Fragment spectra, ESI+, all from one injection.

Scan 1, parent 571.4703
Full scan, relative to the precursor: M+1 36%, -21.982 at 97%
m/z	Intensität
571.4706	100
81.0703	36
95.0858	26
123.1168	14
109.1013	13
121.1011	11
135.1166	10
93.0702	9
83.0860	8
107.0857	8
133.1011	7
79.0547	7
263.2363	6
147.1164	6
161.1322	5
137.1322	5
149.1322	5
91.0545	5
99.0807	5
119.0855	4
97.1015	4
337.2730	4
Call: Ion formula C35H64NaO4+; adduct and structure open. This ion alone may not settle the call. (p = 0.94). Retention time: 15.9 min. Collision energy 25.
Fragment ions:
571.4706 = C35H64NaO4+ (precursor)
263.2363 = C16H32NaO+
161.1322 = C12H17+
149.1322 = C11H17+
147.1164 = C11H15+
137.1322 = C10H17+
135.1166 = C10H15+
133.1011 = C10H13+
123.1168 = C9H15+
121.1011 = C9H13+
119.0855 = C9H11+
109.1013 = C8H13+
107.0857 = C8H11+
99.0807 = C6H11O+
97.1015 = C7H13+
95.0858 = C7H11+
93.0702 = C7H9+
91.0545 = C7H7+
83.0860 = C6H11+
81.0703 = C6H9+
79.0547 = C6H7+

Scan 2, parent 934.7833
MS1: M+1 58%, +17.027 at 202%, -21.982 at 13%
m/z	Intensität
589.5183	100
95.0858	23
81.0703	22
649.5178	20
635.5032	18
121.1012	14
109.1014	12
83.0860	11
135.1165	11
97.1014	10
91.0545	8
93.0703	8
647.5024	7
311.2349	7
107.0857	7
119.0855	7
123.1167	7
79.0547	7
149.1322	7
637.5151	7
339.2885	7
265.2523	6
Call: Level 3: TG 57:8 | C60H100O6 | [M+NH4]+. Retention time: 16.1 min. Collision energy 25.
Fragment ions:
649.5178 = C43H69O4+
647.5024 = C43H67O4+
635.5032 = C42H67O4+
589.5183 = C38H69O4+
265.2523 = C18H33O+
149.1322 = C11H17+
135.1165 = C10H15+
123.1167 = C9H15+
121.1012 = C9H13+
119.0855 = C9H11+
109.1014 = C8H13+
107.0857 = C8H11+
97.1014 = C7H13+
95.0858 = C7H11+
93.0703 = C7H9+
91.0545 = C7H7+
83.0860 = C6H11+
81.0703 = C6H9+
79.0547 = C6H7+

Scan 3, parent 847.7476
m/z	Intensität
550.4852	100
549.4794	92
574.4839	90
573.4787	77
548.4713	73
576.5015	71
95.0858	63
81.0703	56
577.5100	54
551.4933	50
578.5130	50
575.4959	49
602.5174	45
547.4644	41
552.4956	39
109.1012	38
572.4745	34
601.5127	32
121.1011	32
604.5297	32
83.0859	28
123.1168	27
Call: Ion formula C52H99N2O6+; adduct and structure open. This ion alone may not settle the call. (p = 0.92). Retention time: 16.0 min. Collision energy 25.
Fragment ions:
604.5297 = C38H70NO4+
602.5174 = C38H68NO4+
578.5130 = C36H68NO4+
577.5100 = C36H67NO4+•
576.5015 = C36H66NO4+
574.4839 = C36H64NO4+
573.4787 = C36H63NO4+•
550.4852 = C34H64NO4+
123.1168 = C9H15+
121.1011 = C9H13+
109.1012 = C8H13+
95.0858 = C7H11+
83.0859 = C6H11+
81.0703 = C6H9+

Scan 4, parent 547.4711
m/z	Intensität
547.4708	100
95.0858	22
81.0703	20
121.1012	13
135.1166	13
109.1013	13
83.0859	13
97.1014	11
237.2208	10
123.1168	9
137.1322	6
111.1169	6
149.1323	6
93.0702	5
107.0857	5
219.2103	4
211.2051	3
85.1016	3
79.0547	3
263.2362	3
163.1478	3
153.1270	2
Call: Ion formula C35H63O4+; adduct and structure open. (p = 0.99). Retention time: 16.1 min. Collision energy 25.
Fragment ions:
547.4708 = C35H63O4+ (precursor)
237.2208 = C16H29O+
219.2103 = C16H27+
163.1478 = C12H19+
153.1270 = C10H17O+
149.1323 = C11H17+
137.1322 = C10H17+
135.1166 = C10H15+
123.1168 = C9H15+
121.1012 = C9H13+
111.1169 = C8H15+
109.1013 = C8H13+
107.0857 = C8H11+
97.1014 = C7H13+
95.0858 = C7H11+
93.0702 = C7H9+
85.1016 = C6H13+
83.0859 = C6H11+
81.0703 = C6H9+
79.0547 = C6H7+

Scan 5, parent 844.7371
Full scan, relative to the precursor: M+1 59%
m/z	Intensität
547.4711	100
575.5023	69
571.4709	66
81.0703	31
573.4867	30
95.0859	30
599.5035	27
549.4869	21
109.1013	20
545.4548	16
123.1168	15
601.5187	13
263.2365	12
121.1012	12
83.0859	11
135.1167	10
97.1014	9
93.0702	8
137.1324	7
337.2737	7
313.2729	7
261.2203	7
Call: Level 3: TG 50:4 | C53H94O6 | [M+NH4]+. Retention time: 15.9 min. Collision energy 25.
Fragment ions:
601.5187 = C39H69O4+
599.5035 = C39H67O4+
575.5023 = C37H67O4+
573.4867 = C37H65O4+
571.4709 = C37H63O4+
549.4869 = C35H65O4+
547.4711 = C35H63O4+
337.2737 = C21H37O3+
263.2365 = C18H31O+
137.1324 = C10H17+
135.1167 = C10H15+
123.1168 = C9H15+
121.1012 = C9H13+
109.1013 = C8H13+
97.1014 = C7H13+
95.0859 = C7H11+
93.0702 = C7H9+
83.0859 = C6H11+
81.0703 = C6H9+

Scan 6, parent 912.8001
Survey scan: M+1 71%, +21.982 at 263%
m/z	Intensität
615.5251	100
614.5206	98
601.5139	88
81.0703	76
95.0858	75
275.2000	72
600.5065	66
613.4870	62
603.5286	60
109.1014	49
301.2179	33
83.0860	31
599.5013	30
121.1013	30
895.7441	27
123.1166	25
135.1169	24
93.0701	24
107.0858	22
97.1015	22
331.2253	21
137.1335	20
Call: Ion formula C58H106NO6+; adduct and structure open. (p = 0.90). Retention time: 16.1 min. Collision energy 25.
Fragment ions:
615.5251 = C39H69NO4+•
301.2179 = C20H29O2+
275.2000 = C18H27O2+
137.1335 = C10H17+
135.1169 = C10H15+
123.1166 = C9H15+
121.1013 = C9H13+
109.1014 = C8H13+
107.0858 = C8H11+
97.1015 = C7H13+
95.0858 = C7H11+
93.0701 = C7H9+
83.0860 = C6H11+
81.0703 = C6H9+

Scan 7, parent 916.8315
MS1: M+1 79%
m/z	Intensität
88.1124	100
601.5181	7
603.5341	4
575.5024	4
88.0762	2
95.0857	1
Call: Ion formula C58H110NO6+; adduct and structure open. Likely class: Glycerolipids. (p = 0.99). Retention time: 16.2 min. Collision energy 25.
Fragment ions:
603.5341 = C39H71O4+
601.5181 = C39H69O4+

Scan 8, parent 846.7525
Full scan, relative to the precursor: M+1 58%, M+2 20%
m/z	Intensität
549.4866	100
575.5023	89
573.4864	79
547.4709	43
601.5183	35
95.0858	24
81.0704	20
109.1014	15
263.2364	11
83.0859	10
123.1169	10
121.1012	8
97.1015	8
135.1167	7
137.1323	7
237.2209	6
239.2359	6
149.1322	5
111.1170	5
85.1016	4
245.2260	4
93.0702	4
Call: [M+NH4]+ of TG 50:3, C53H96O6 (rule-based lipid annotation). Retention time: 16.2 min. Collision energy 25.
Fragment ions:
601.5183 = C39H69O4+
575.5023 = C37H67O4+
549.4866 = C35H65O4+
547.4709 = C35H63O4+
263.2364 = C18H31O+
237.2209 = C16H29O+
149.1322 = C11H17+
137.1323 = C10H17+
135.1167 = C10H15+
123.1169 = C9H15+
121.1012 = C9H13+
111.1170 = C8H15+
109.1014 = C8H13+
97.1015 = C7H13+
95.0858 = C7H11+
85.1016 = C6H13+
83.0859 = C6H11+
81.0704 = C6H9+

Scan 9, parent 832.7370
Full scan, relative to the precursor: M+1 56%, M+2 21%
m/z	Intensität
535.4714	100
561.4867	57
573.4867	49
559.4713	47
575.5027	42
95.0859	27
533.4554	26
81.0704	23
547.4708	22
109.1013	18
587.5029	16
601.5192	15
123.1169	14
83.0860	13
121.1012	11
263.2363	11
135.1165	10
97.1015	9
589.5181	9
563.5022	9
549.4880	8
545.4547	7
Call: [M+NH4]+ of TG 49:3, C52H94O6 (rule-based lipid annotation). Sum composition; the individual chains are not resolved. Retention time: 16.0 min. Collision energy 25.
Fragment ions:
601.5192 = C39H69O4+
589.5181 = C38H69O4+
587.5029 = C38H67O4+
575.5027 = C37H67O4+
573.4867 = C37H65O4+
563.5022 = C36H67O4+
561.4867 = C36H65O4+
559.4713 = C36H63O4+
549.4880 = C35H65O4+
535.4714 = C34H63O4+
533.4554 = C34H61O4+
135.1165 = C10H15+
123.1169 = C9H15+
121.1012 = C9H13+
109.1013 = C8H13+
97.1015 = C7H13+
95.0859 = C7H11+
83.0860 = C6H11+
81.0704 = C6H9+

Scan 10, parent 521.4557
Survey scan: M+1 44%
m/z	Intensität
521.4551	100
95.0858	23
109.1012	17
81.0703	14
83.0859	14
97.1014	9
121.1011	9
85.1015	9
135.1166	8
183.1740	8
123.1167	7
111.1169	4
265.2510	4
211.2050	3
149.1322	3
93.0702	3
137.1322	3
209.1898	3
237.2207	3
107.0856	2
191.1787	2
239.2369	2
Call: Ion formula C33H61O4+; adduct and structure open. (p = 1.00). Retention time: 16.2 min. Collision energy 25.
Fragment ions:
521.4551 = C33H61O4+ (precursor)
239.2369 = C16H31O+
237.2207 = C16H29O+
209.1898 = C14H25O+
183.1740 = C12H23O+
149.1322 = C11H17+
137.1322 = C10H17+
135.1166 = C10H15+
123.1167 = C9H15+
121.1011 = C9H13+
111.1169 = C8H15+
109.1012 = C8H13+
107.0856 = C8H11+
97.1014 = C7H13+
95.0858 = C7H11+
93.0702 = C7H9+
85.1015 = C6H13+
83.0859 = C6H11+
81.0703 = C6H9+

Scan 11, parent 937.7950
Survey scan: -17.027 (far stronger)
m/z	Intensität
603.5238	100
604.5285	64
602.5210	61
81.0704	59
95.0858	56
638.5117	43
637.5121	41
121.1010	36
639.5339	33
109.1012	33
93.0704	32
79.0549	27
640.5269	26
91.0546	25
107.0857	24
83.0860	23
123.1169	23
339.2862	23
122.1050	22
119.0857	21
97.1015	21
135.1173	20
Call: Ion formula C59H105N2O6+; adduct and structure open. This ion alone may not settle the call. (p = 0.98). Retention time: 16.0 min. Collision energy 25.
Fragment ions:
602.5210 = C41H66N2O+•
135.1173 = C10H15+
123.1169 = C9H15+
121.1010 = C9H13+
119.0857 = C9H11+
109.1012 = C8H13+
107.0857 = C8H11+
97.1015 = C7H13+
95.0858 = C7H11+
93.0704 = C7H9+
91.0546 = C7H7+
83.0860 = C6H11+
81.0704 = C6H9+
79.0549 = C6H7+

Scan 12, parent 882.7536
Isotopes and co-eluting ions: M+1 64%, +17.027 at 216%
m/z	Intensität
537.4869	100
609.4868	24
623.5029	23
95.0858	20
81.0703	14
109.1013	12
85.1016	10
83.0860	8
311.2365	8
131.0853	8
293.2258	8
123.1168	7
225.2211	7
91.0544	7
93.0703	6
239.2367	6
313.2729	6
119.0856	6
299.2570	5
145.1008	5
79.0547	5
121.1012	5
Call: triacylglycerol; TG 53:6; C56H96O6; [M+NH4]+. Retention time: 16.1 min. Collision energy 25.
Fragment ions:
623.5029 = C41H67O4+
609.4868 = C40H65O4+
537.4869 = C34H65O4+
311.2365 = C22H31O+
293.2258 = C22H29+
239.2367 = C16H31O+
225.2211 = C15H29O+
145.1008 = C11H13+
131.0853 = C10H11+
123.1168 = C9H15+
121.1012 = C9H13+
119.0856 = C9H11+
109.1013 = C8H13+
95.0858 = C7H11+
93.0703 = C7H9+
91.0544 = C7H7+
85.1016 = C6H13+
83.0860 = C6H11+
81.0703 = C6H9+
79.0547 = C6H7+

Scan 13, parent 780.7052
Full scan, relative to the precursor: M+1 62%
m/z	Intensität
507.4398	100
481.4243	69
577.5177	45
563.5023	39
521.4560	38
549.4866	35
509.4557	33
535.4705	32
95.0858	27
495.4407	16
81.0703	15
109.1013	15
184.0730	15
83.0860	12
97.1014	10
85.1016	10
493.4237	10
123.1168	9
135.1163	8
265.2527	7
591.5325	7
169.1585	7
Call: Lipid: TG 45:1 (C48H90O6, [M+NH4]+). Retention time: 15.9 min. Collision energy 25.
Fragment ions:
577.5177 = C37H69O4+
563.5023 = C36H67O4+
549.4866 = C35H65O4+
521.4560 = C33H61O4+
509.4557 = C32H61O4+
507.4398 = C32H59O4+
495.4407 = C31H59O4+
481.4243 = C30H57O4+
265.2527 = C18H33O+
169.1585 = C11H21O+
135.1163 = C10H15+
123.1168 = C9H15+
109.1013 = C8H13+
97.1014 = C7H13+
95.0858 = C7H11+
85.1016 = C6H13+
83.0860 = C6H11+
81.0703 = C6H9+

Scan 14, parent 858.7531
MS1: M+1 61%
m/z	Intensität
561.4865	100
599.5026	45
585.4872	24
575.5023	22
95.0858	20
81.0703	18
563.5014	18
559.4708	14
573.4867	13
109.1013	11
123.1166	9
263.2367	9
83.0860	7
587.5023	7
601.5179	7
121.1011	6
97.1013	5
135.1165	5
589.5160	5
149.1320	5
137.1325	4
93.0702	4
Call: Level 3: TG 51:4 | C54H96O6 | [M+NH4]+. Retention time: 16.1 min. Collision energy 25.
Fragment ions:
601.5179 = C39H69O4+
599.5026 = C39H67O4+
587.5023 = C38H67O4+
585.4872 = C38H65O4+
575.5023 = C37H67O4+
573.4867 = C37H65O4+
561.4865 = C36H65O4+
559.4708 = C36H63O4+
263.2367 = C18H31O+
149.1320 = C11H17+
137.1325 = C10H17+
135.1165 = C10H15+
123.1166 = C9H15+
121.1011 = C9H13+
109.1013 = C8H13+
97.1013 = C7H13+
95.0858 = C7H11+
93.0702 = C7H9+
83.0860 = C6H11+
81.0703 = C6H9+

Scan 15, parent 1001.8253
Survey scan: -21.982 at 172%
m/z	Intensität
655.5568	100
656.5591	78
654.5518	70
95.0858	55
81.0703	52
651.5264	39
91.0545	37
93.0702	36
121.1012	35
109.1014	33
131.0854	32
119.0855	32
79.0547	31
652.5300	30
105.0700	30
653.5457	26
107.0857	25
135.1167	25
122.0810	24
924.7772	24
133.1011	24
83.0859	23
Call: Ion formula C64H109N2O6+; adduct and structure open. This ion alone may not settle the call. (p = 0.92). Retention time: 16.1 min. Collision energy 25.
Fragment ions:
655.5568 = C45H71N2O+
654.5518 = C45H70N2O+•
653.5457 = C38H73N2O6+
652.5300 = C42H70NO4+
651.5264 = C42H69NO4+•
135.1167 = C10H15+
133.1011 = C10H13+
131.0854 = C10H11+
122.0810 = C4H12NO3+
121.1012 = C9H13+
119.0855 = C9H11+
109.1014 = C8H13+
107.0857 = C8H11+
105.0700 = C8H9+
95.0858 = C7H11+
93.0702 = C7H9+
91.0545 = C7H7+
83.0859 = C6H11+
81.0703 = C6H9+
79.0547 = C6H7+

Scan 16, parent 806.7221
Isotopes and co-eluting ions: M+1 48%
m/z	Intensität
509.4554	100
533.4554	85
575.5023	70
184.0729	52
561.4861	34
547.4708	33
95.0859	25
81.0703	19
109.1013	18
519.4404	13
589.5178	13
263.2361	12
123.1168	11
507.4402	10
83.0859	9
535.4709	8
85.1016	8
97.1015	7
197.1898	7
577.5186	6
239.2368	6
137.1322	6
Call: Lipid: TG 47:2 (C50H92O6, [M+NH4]+). Retention time: 16.0 min. Collision energy 25.
Fragment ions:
589.5178 = C38H69O4+
577.5186 = C37H69O4+
575.5023 = C37H67O4+
547.4708 = C35H63O4+
535.4709 = C34H63O4+
533.4554 = C34H61O4+
519.4404 = C33H59O4+
509.4554 = C32H61O4+
507.4402 = C32H59O4+
239.2368 = C16H31O+
197.1898 = C13H25O+
137.1322 = C10H17+
123.1168 = C9H15+
109.1013 = C8H13+
97.1015 = C7H13+
95.0859 = C7H11+
85.1016 = C6H13+
83.0859 = C6H11+
81.0703 = C6H9+

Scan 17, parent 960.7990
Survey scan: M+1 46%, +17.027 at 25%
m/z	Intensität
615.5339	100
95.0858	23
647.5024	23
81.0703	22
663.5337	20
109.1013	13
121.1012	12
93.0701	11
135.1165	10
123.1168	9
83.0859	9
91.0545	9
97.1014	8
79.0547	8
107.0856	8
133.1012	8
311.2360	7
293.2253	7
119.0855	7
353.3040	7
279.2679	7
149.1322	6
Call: Level 3: TG 59:9 | C62H102O6 | [M+NH4]+. Retention time: 16.2 min. Collision energy 25.
Fragment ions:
663.5337 = C44H71O4+
647.5024 = C43H67O4+
615.5339 = C40H71O4+
279.2679 = C19H35O+
149.1322 = C11H17+
135.1165 = C10H15+
133.1012 = C10H13+
123.1168 = C9H15+
121.1012 = C9H13+
119.0855 = C9H11+
109.1013 = C8H13+
107.0856 = C8H11+
97.1014 = C7H13+
95.0858 = C7H11+
93.0701 = C7H9+
91.0545 = C7H7+
83.0859 = C6H11+
81.0703 = C6H9+
79.0547 = C6H7+

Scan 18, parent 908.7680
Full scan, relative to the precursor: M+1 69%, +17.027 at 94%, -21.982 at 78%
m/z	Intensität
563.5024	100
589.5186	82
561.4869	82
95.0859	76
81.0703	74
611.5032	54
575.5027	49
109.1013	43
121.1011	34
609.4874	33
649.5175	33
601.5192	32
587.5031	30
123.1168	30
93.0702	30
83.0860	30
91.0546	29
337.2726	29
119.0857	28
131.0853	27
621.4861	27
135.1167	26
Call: Level 3: TG 55:7 | C58H98O6 | [M+NH4]+. Retention time: 16.0 min. Collision energy 25.
Fragment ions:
611.5032 = C40H67O4+
609.4874 = C40H65O4+
601.5192 = C39H69O4+
589.5186 = C38H69O4+
587.5031 = C38H67O4+
575.5027 = C37H67O4+
563.5024 = C36H67O4+
561.4869 = C36H65O4+
135.1167 = C10H15+
131.0853 = C10H11+
123.1168 = C9H15+
121.1011 = C9H13+
119.0857 = C9H11+
109.1013 = C8H13+
95.0859 = C7H11+
93.0702 = C7H9+
91.0546 = C7H7+
83.0860 = C6H11+
81.0703 = C6H9+

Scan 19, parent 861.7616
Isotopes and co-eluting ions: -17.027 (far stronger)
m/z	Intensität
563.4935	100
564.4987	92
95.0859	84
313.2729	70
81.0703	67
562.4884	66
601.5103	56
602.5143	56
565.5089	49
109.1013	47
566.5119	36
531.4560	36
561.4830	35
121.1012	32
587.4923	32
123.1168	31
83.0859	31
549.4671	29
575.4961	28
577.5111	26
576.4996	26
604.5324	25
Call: Ion formula C53H101N2O6+; adduct and structure open. This ion alone may not settle the call. (p = 0.97). Retention time: 16.1 min. Collision energy 25.
Fragment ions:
604.5324 = C38H70NO4+
602.5143 = C38H68NO4+
601.5103 = C38H67NO4+•
587.4923 = C37H65NO4+•
576.4996 = C36H66NO4+
564.4987 = C35H66NO4+
563.4935 = C35H65NO4+•
561.4830 = C31H65N2O6+
123.1168 = C9H15+
121.1012 = C9H13+
109.1013 = C8H13+
95.0859 = C7H11+
83.0859 = C6H11+
81.0703 = C6H9+

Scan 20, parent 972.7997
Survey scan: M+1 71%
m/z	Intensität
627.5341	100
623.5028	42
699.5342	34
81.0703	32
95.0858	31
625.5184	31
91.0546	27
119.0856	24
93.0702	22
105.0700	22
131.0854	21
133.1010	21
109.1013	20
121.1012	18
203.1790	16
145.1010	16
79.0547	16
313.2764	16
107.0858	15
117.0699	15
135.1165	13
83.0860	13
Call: [M+NH4]+ of TG 60:10, C63H102O6 (rule-based lipid annotation). Retention time: 16.1 min. Collision energy 25.
Fragment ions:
699.5342 = C47H71O4+
627.5341 = C41H71O4+
625.5184 = C41H69O4+
623.5028 = C41H67O4+
313.2764 = C22H35N+•
203.1790 = C15H23+
145.1010 = C11H13+
135.1165 = C10H15+
133.1010 = C10H13+
131.0854 = C10H11+
121.1012 = C9H13+
119.0856 = C9H11+
117.0699 = C9H9+
109.1013 = C8H13+
107.0858 = C8H11+
105.0700 = C8H9+
95.0858 = C7H11+
93.0702 = C7H9+
91.0546 = C7H7+
83.0860 = C6H11+
81.0703 = C6H9+
79.0547 = C6H7+

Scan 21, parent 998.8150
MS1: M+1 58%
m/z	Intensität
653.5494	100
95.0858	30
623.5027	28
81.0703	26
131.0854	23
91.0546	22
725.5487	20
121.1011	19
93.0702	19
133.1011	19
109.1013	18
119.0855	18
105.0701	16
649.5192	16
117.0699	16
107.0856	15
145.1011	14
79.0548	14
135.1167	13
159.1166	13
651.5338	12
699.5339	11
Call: Lipid: TG 62:11 (C65H104O6, [M+NH4]+). Retention time: 16.2 min. Collision energy 25.
Fragment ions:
725.5487 = C49H73O4+
699.5339 = C47H71O4+
653.5494 = C43H73O4+
651.5338 = C43H71O4+
649.5192 = C43H69O4+
623.5027 = C41H67O4+
159.1166 = C12H15+
145.1011 = C11H13+
135.1167 = C10H15+
133.1011 = C10H13+
131.0854 = C10H11+
121.1011 = C9H13+
119.0855 = C9H11+
117.0699 = C9H9+
109.1013 = C8H13+
107.0856 = C8H11+
105.0701 = C8H9+
95.0858 = C7H11+
93.0702 = C7H9+
91.0546 = C7H7+
81.0703 = C6H9+
79.0548 = C6H7+

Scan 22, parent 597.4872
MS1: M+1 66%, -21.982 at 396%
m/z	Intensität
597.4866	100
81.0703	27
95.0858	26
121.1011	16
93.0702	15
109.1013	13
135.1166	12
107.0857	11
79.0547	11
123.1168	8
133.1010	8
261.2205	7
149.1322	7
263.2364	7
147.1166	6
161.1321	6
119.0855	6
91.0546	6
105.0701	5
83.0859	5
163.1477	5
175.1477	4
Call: Tentative composition C39H65O4+. Retention time: 15.9 min. Collision energy 25.
Fragment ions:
597.4866 = C39H65O4+ (precursor)
263.2364 = C18H31O+
175.1477 = C13H19+
163.1477 = C12H19+
161.1321 = C12H17+
149.1322 = C11H17+
147.1166 = C11H15+
135.1166 = C10H15+
133.1010 = C10H13+
123.1168 = C9H15+
121.1011 = C9H13+
119.0855 = C9H11+
109.1013 = C8H13+
107.0857 = C8H11+
105.0701 = C8H9+
95.0858 = C7H11+
93.0702 = C7H9+
91.0546 = C7H7+
83.0859 = C6H11+
81.0703 = C6H9+
79.0547 = C6H7+

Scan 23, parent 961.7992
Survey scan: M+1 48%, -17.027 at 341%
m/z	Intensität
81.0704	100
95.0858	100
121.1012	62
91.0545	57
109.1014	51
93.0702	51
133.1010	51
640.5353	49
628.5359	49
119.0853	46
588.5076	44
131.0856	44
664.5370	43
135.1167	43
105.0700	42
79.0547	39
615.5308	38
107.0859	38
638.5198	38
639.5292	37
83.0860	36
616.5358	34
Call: Ion formula C61H105N2O6+; adduct and structure open. This ion alone may not settle the call. (p = 0.96). Retention time: 16.1 min. Collision energy 25.
Fragment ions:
664.5370 = C39H72N2O6+•
640.5353 = C44H68N2O+•
639.5292 = C37H71N2O6+
628.5359 = C43H68N2O+•
616.5358 = C42H68N2O+•
615.5308 = C35H71N2O6+
135.1167 = C10H15+
133.1010 = C10H13+
131.0856 = C10H11+
121.1012 = C9H13+
119.0853 = C9H11+
109.1014 = C8H13+
107.0859 = C8H11+
105.0700 = C8H9+
95.0858 = C7H11+
93.0702 = C7H9+
91.0545 = C7H7+
83.0860 = C6H11+
81.0704 = C6H9+
79.0547 = C6H7+

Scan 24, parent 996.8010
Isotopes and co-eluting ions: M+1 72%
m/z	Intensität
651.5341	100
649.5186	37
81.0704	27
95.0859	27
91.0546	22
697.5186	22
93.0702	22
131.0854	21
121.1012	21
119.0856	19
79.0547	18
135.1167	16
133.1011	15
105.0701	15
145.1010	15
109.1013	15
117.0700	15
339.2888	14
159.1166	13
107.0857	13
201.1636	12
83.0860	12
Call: triacylglycerol; TG 62:12; C65H102O6; [M+NH4]+. Retention time: 15.8 min. Collision energy 25.
Fragment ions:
697.5186 = C47H69O4+
651.5341 = C43H71O4+
649.5186 = C43H69O4+
339.2888 = C21H39O3+
201.1636 = C15H21+
159.1166 = C12H15+
145.1010 = C11H13+
135.1167 = C10H15+
133.1011 = C10H13+
131.0854 = C10H11+
121.1012 = C9H13+
119.0856 = C9H11+
117.0700 = C9H9+
109.1013 = C8H13+
107.0857 = C8H11+
105.0701 = C8H9+
95.0859 = C7H11+
93.0702 = C7H9+
91.0546 = C7H7+
83.0860 = C6H11+
81.0704 = C6H9+
79.0547 = C6H7+

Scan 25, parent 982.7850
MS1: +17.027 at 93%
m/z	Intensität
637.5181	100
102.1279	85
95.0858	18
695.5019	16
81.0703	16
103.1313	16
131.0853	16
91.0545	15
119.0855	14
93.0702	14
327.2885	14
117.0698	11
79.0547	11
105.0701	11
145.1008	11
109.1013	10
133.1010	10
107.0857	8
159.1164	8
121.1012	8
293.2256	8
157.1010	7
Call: Ion formula C64H104NO6+; adduct and structure open. (p = 0.97). Retention time: 15.9 min. Collision energy 25.
Fragment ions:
695.5019 = C47H67O4+
637.5181 = C42H69O4+
159.1164 = C12H15+
157.1010 = C12H13+
145.1008 = C11H13+
133.1010 = C10H13+
131.0853 = C10H11+
121.1012 = C9H13+
119.0855 = C9H11+
117.0698 = C9H9+
109.1013 = C8H13+
107.0857 = C8H11+
105.0701 = C8H9+
95.0858 = C7H11+
93.0702 = C7H9+
91.0545 = C7H7+
81.0703 = C6H9+
79.0547 = C6H7+

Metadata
Acquired on: Thermo Q Exactive Plus Orbitrap
Study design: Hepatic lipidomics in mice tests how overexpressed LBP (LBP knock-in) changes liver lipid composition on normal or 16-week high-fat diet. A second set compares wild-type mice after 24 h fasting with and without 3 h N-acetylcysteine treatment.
Run details: method: positive mode, reversed phase C18; run type: pooled QC; material: Liver; chromatography: Reversed phase; ACQUITY UPLC CSH C18 (100 x 2.1mm,1.7um)
Data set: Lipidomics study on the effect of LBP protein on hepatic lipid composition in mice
